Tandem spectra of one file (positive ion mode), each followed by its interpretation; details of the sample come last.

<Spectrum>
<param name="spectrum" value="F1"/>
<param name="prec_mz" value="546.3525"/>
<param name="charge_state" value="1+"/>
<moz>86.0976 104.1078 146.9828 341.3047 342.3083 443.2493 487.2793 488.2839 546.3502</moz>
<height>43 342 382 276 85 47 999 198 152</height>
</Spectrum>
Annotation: Level 3: C26H54NO7P | [M+Na]+ | LPC 18:0 or isomer. Branching and the place of the chain on the backbone are not determined. Class: lysophosphatidylcholine. Observed at 253 s.
Peak formulas, by exact mass: 546.3502 precursor | 487.2793 C23H45NaO7P+ (loss of C3H9N) | 341.3047 C21H41O3+ | 146.9828 C2H5NaO4P+ | 104.1078 C5H14NO+

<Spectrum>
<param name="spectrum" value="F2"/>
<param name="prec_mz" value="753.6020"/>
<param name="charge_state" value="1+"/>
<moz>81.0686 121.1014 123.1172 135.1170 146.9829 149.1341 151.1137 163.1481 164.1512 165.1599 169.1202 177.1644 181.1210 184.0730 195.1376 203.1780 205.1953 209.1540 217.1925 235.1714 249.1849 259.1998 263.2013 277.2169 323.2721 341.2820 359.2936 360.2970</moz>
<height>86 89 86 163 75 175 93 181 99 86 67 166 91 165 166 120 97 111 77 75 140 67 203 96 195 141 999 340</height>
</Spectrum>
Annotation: Ion formula C48H81O6+; adduct and structure open. Class: Steroids and steroid derivatives. Confidence 1.00. Observed at 255 s.
Peak formulas, by exact mass: 359.2936 C24H39O2+ | 323.2721 C24H35+ | 277.2169 C18H29O2+ | 263.2013 C17H27O2+ | 249.1849 C16H25O2+ | 209.1540 C13H21O2+ | 205.1953 C15H25+ | 195.1376 C12H19O2+ | 184.0730 C9H12O4+• | 177.1644 C13H21+ | 163.1481 C12H19+ | 135.1170 C10H15+ | 123.1172 C9H15+ | 121.1014 C9H13+

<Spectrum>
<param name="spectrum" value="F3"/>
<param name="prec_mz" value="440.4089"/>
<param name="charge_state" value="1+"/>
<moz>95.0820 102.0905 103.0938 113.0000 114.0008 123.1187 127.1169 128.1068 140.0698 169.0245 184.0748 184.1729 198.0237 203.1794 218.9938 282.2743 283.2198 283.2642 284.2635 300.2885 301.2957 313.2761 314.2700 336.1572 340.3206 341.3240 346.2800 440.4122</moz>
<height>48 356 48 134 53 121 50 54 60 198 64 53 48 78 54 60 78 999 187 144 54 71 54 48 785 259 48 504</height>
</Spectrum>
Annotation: Likely formula C27H53NO3 ([M+H]+, ion C27H54NO3+). Class: Fatty Acyls. Confidence 0.91. Observed at 264 s.
Chance of each structure for C27H53NO3 [M+H]+: CCCCCCCCCCCCCCCC(=O)OCCN1C(C)(C)CC(O)CC1(C)C (in silico): 0.21 | something else: 0.79
Peak formulas, by exact mass: 440.4122 precursor | 340.3206 C21H42NO2+ (loss of C6H12O) | 314.2700 C18H36NO3+ (loss of C9H18) | 300.2885 C18H38NO2+ (loss of C9H16O) | 283.2642 C18H35O2+ (loss of C9H19NO) | 203.1794 C15H23+ | 140.0698 C7H10NO2+ | 128.1068 C7H14NO+ | 102.0905 C5H12NO+

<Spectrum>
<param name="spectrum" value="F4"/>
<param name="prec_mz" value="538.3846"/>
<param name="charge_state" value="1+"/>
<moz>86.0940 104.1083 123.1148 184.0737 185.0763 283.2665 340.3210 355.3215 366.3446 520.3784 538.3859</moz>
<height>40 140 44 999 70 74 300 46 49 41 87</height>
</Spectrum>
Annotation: lysophosphatidylcholine; LPC 19:0; C27H56NO7P; [M+H]+. Observed at 274 s.
Peak formulas, by exact mass: 538.3859 precursor | 520.3784 C27H55NO6P+ (loss of H2O) | 355.3215 C22H43O3+ (loss of C5H14NO4P) | 340.3210 C21H42NO2+ (loss of C6H15O5P) | 184.0737 C5H15NO4P+

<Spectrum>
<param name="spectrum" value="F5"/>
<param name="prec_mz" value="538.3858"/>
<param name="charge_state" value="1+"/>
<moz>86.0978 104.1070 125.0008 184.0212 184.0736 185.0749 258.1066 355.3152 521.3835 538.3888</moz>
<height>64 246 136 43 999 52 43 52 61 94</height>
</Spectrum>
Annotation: Fragments are those of a lysophosphatidylcholine. Mass fits LPC 19:0, C27H56NO7P, as [M+H]+. Observed at 284 s.
Peak formulas, by exact mass: 538.3888 precursor | 184.0736 C5H15NO4P+ | 125.0008 C2H6O4P+ | 104.1070 C5H14NO+

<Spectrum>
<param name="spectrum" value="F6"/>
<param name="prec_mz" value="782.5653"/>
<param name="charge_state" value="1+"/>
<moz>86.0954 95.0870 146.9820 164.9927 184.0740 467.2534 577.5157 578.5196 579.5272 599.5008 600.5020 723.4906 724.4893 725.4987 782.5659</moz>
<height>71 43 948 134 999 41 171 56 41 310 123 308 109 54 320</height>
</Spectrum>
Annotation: Ion formula C42H82NNaO8P+; adduct and structure open. Class: Glycerophospholipids. Confidence 1.00. Observed at 293 s.
Peak formulas, by exact mass: 782.5659 precursor | 724.4893 C38H72NNaO8P+ (loss of C4H10) | 723.4906 C39H73NaO8P+ (loss of C3H9N) | 577.5157 C35H70NaO4+ | 467.2534 C23H41NaO6P+ | 164.9927 C2H7NaO5P+ | 146.9820 C2H5NaO4P+

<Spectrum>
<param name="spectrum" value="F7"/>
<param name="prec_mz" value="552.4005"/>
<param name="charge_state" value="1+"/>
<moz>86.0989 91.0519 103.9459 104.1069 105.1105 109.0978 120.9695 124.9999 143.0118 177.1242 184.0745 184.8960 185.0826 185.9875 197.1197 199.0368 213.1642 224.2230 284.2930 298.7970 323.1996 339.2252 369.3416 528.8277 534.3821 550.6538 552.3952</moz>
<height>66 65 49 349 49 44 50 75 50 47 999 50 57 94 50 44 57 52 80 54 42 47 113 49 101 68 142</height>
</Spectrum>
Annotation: [M+H]+ of LPC 20:0, C28H58NO7P (rule-based lipid annotation). Observed at 310 s.
Peak formulas, by exact mass: 323.1996 C15H32O5P+ | 213.1642 C16H21+ | 199.0368 C5H12O6P+ | 184.0745 C5H15NO4P+ | 124.9999 C2H6O4P+ | 120.9695 C2H2O4P+ | 104.1069 C5H14NO+

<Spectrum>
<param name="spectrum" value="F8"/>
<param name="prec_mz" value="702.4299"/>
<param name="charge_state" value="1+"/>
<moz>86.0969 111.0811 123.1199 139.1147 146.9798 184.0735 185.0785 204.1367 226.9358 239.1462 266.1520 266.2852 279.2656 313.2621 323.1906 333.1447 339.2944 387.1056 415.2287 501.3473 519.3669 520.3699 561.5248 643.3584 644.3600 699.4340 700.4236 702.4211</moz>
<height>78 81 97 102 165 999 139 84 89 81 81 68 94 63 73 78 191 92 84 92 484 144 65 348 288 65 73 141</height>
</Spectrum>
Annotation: Ion formula C34H66NNaO10P+; adduct and structure open. Class: Glycerophospholipids. Confidence 0.97. Observed at 314 s.
Peak formulas, by exact mass: 643.3584 C31H57NaO10P+ (loss of C3H9N) | 501.3473 C31H50O3P+ | 279.2656 C17H36NaO+ | 266.2852 C18H36N+ | 204.1367 C11H19NNaO+ | 146.9798 C3HNO6+• | 111.0811 C7H11O+ | 86.0969 C5H12N+

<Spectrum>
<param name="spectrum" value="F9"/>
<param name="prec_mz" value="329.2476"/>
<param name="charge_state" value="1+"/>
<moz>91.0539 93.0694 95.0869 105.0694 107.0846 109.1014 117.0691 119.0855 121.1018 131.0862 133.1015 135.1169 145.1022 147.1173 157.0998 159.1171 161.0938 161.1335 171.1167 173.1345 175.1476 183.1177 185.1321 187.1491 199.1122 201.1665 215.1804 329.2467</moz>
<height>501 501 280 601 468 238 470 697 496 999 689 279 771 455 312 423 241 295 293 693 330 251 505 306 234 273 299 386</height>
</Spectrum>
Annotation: Tentative: FA 22:6 (C22H32O2, [M+H]+). Compound class: fatty acid. Observed at 325 s.
Peak formulas, by exact mass: 329.2467 precursor | 215.1804 C16H23+ (loss of C6H10O2) | 187.1491 C14H19+ (loss of C8H14O2) | 185.1321 C14H17+ (loss of C8H16O2) | 183.1177 C14H15+ (loss of C8H18O2) | 175.1476 C13H19+ (loss of C9H14O2) | 171.1167 C13H15+ (loss of C9H18O2) | 161.1335 C12H17+ (loss of C10H16O2) | 159.1171 C12H15+ (loss of C10H18O2) | 147.1173 C11H15+ (loss of C11H18O2) | 145.1022 C11H13+ (loss of C11H20O2) | 135.1169 C10H15+ (loss of C12H18O2) | 133.1015 C10H13+ (loss of C12H20O2) | 131.0862 C10H11+ (loss of C12H22O2) | 121.1018 C9H13+ | 119.0855 C9H11+ | 117.0691 C9H9+ | 109.1014 C8H13+ | 105.0694 C8H9+ | 93.0694 C7H9+ | 91.0539 C7H7+

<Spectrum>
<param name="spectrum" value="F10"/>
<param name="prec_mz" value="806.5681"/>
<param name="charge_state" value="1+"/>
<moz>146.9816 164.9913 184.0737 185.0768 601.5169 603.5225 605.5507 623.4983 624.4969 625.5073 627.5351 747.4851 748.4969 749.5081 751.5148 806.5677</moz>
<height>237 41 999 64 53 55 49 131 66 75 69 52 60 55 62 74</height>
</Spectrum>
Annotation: Likely formula C46H80NO8P ([M+H]+, ion C46H81NO8P+). Class: Glycerophospholipids. Confidence 0.91. Observed at 328 s.
Peak formulas, by exact mass: 806.5677 precursor | 749.5081 C43H74O8P+ (loss of C3H7N) | 627.5351 C41H71O4+ (loss of C5H10NO4P) | 605.5507 C39H73O4+ | 601.5169 C39H69O4+ | 184.0737 C5H15NO4P+

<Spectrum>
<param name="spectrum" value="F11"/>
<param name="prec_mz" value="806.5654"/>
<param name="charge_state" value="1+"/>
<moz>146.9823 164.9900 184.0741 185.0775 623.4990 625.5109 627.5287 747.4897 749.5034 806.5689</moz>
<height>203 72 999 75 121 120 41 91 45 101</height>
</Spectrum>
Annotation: Likely formula C46H80NO8P ([M+H]+, ion C46H81NO8P+). Class: Glycerophospholipids. Confidence 0.90. Observed at 350 s.
Peak formulas, by exact mass: 806.5689 precursor | 184.0741 C5H15NO4P+

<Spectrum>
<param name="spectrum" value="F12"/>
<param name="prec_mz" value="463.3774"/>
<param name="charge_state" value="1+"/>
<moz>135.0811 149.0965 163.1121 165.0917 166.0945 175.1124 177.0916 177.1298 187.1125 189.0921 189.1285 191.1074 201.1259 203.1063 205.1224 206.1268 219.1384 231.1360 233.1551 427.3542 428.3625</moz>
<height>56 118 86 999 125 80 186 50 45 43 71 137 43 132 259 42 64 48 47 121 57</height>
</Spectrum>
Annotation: Likely formula C29H50O4 ([M+H]+, ion C29H51O4+). Class: Prenol lipids. Confidence 0.96. Observed at 352 s.
Chance of each structure for C29H50O4 [M+H]+: Cc1c(C)c2c(c(C)c1O)CCC(C)(CCCC(C)CCCC(C)(O)CCCC(C)(C)O)O2: 0.22 | Cc1c(C)c2c(c(C)c1O)CCC(C)(CCCC(C)CC(O)CC(C)CCCC(C)(C)O)O2: 0.05 | CC1=C(C)C(=O)C(CCC(C)(O)CCCC(C)CCCC(C)CCCC(C)CO)=C(C)C1=O: 0.04 | something else: 0.69
Peak formulas, by exact mass: 233.1551 C15H21O2+ | 219.1384 C14H19O2+ | 205.1224 C13H17O2+ | 203.1063 C13H15O2+ | 191.1074 C12H15O2+ | 189.1285 C13H17O+ | 189.0921 C12H13O2+ | 187.1125 C13H15O+ | 177.0916 C11H13O2+ | 175.1124 C12H15O+ | 165.0917 C10H13O2+ | 163.1121 C11H15O+ | 149.0965 C10H13O+ | 135.0811 C9H11O+

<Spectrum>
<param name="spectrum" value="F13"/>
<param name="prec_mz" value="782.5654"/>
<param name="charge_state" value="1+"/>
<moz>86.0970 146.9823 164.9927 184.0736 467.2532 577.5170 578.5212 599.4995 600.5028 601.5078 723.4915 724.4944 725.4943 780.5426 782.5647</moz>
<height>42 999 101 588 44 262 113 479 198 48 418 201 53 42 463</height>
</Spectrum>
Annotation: Ion formula C42H82NNaO8P+; adduct and structure open. Class: Glycerophospholipids. Confidence 1.00. Observed at 354 s.
Peak formulas, by exact mass: 782.5647 precursor | 723.4915 C39H73NaO8P+ (loss of C3H9N) | 599.4995 C37H68NaO4+ (loss of C5H14NO4P) | 467.2532 C23H41NaO6P+ | 164.9927 C2H7NaO5P+ | 146.9823 C2H5NaO4P+ | 86.0970 C5H12N+

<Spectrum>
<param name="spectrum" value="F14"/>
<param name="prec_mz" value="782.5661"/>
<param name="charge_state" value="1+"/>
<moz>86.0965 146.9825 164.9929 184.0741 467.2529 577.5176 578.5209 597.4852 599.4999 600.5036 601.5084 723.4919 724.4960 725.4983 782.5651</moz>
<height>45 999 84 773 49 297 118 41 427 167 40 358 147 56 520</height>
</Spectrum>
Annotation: Ion formula C42H82NNaO8P+; adduct and structure open. Class: Glycerophospholipids. Confidence 1.00. Observed at 356 s.
Peak formulas, by exact mass: 782.5651 precursor | 723.4919 C39H73NaO8P+ (loss of C3H9N) | 599.4999 C37H68NaO4+ (loss of C5H14NO4P) | 467.2529 C23H41NaO6P+ | 164.9929 C2H7NaO5P+ | 146.9825 C2H5NaO4P+ | 86.0965 C5H12N+

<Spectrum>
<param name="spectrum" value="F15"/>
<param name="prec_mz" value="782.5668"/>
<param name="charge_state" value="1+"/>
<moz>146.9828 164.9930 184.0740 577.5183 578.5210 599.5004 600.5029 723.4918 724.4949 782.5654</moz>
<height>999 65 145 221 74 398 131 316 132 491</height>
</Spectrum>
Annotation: Likely formula C42H82NO8P ([M+Na]+, ion C42H82NNaO8P+). Class: Glycerophospholipids. Confidence 0.96. Observed at 372 s.
Peak formulas, by exact mass: 782.5654 precursor | 723.4918 C39H73NaO8P+ (loss of C3H9N) | 164.9930 C2H7NaO5P+ | 146.9828 C2H5NaO4P+

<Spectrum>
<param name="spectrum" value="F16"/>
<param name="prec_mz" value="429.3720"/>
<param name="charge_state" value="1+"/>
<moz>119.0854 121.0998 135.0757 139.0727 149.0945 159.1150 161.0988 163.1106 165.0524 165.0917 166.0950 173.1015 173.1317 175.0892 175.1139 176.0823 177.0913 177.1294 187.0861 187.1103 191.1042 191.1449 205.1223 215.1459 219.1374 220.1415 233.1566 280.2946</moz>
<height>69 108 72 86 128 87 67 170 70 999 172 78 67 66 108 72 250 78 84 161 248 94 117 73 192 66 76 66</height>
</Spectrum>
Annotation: Ion formula C29H49O2+; adduct and structure open. Confidence 0.98. Observed at 373 s.
Peak formulas, by exact mass: 219.1374 C14H19O2+ | 205.1223 C13H17O2+ | 177.0913 C11H13O2+ | 173.1317 C13H17+ | 165.0917 C10H13O2+ | 119.0854 C9H11+

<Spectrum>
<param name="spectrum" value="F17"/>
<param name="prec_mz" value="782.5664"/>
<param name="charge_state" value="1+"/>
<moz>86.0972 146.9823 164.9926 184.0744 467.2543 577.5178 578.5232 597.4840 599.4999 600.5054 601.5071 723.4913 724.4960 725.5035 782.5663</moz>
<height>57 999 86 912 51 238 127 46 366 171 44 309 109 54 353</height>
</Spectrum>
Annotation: Ion formula C42H82NNaO8P+; adduct and structure open. Class: Glycerophospholipids. Confidence 1.00. Observed at 386 s.
Peak formulas, by exact mass: 782.5663 precursor | 723.4913 C39H73NaO8P+ (loss of C3H9N) | 599.4999 C37H68NaO4+ (loss of C5H14NO4P) | 467.2543 C23H41NaO6P+ | 164.9926 C2H7NaO5P+ | 146.9823 C2H5NaO4P+ | 86.0972 C5H12N+

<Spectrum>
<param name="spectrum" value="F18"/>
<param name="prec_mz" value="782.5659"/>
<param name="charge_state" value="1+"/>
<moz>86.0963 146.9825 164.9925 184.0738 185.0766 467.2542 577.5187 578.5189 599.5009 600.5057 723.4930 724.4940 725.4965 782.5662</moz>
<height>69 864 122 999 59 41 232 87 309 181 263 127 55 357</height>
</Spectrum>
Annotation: Ion formula C42H82NNaO8P+; adduct and structure open. Class: Glycerophospholipids. Confidence 1.00. Observed at 388 s.
Peak formulas, by exact mass: 782.5662 precursor | 723.4930 C39H73NaO8P+ (loss of C3H9N) | 467.2542 C23H41NaO6P+ | 164.9925 C2H7NaO5P+ | 146.9825 C2H5NaO4P+ | 86.0963 C5H12N+

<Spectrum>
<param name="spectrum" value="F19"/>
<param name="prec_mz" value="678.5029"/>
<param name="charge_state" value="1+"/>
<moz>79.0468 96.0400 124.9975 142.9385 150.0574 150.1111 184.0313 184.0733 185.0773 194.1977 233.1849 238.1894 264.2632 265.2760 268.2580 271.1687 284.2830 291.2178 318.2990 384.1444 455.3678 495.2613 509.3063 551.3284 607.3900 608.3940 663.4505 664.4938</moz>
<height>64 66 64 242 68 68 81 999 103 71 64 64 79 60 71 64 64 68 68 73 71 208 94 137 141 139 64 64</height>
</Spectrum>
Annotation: PC 28:0, C36H72NO8P, [M+H]+; phosphatidylcholine by its class-specific fragments. Observed at 417 s.
Peak formulas, by exact mass: 664.4938 C35H71NO8P+ (loss of CH2) | 455.3678 C27H52O3P+ | 318.2990 C18H40NO3+ | 291.2178 C15H31O5+ | 184.0733 C5H15NO4P+

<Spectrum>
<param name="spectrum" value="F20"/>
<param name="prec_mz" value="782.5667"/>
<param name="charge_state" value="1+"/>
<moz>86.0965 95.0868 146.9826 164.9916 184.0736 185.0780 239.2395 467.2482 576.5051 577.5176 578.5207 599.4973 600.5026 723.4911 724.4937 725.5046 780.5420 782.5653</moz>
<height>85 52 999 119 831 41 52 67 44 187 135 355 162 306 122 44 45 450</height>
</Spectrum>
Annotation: Likely formula C42H82NO8P ([M+Na]+, ion C42H82NNaO8P+). Class: Glycerophospholipids. Confidence 0.94. Observed at 418 s.
Peak formulas, by exact mass: 782.5653 precursor | 723.4911 C39H73NaO8P+ (loss of C3H9N) | 164.9916 C2H7NaO5P+ | 146.9826 C2H5NaO4P+ | 86.0965 C5H12N+

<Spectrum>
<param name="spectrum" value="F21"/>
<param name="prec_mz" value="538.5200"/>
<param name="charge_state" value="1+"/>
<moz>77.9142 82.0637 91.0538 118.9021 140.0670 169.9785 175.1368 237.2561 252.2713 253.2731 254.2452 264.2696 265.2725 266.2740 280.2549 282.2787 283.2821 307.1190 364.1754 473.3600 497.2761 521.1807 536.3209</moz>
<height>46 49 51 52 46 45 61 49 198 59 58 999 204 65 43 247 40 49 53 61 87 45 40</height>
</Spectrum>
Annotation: ceramide; Cer 18:1;O2/16:0; C34H67NO3; [M+H]+. Double-bond positions are not determined. Observed at 434 s.
Peak formulas, by exact mass: 282.2787 C18H36NO+ | 264.2696 C18H34N+ | 91.0538 C7H7+

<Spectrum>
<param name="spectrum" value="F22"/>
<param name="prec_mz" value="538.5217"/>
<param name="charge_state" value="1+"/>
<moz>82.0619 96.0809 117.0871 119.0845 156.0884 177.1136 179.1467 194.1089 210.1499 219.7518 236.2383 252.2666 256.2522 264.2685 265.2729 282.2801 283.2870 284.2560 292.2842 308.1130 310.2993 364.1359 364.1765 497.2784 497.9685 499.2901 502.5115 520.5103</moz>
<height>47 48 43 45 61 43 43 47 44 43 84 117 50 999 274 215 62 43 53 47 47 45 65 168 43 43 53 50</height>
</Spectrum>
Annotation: Lipid: Cer 18:1;O2/16:0 (C34H67NO3, [M+H]+). Observed at 436 s.
Peak formulas, by exact mass: 520.5103 C34H66NO2+ (loss of H2O) | 282.2801 C18H36NO+ | 264.2685 C18H34N+ | 236.2383 C16H30N+ | 210.1499 C12H20NO2+ | 96.0809 C6H10N+

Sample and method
Species: Mus musculus
Acquired on: impact
Material: feces
Genotype: ApoE knockout
Data set: ApoE-Knockout Mice Hypoxia Antibiotics
Tags: Fecal, Mouse, Hypoxia
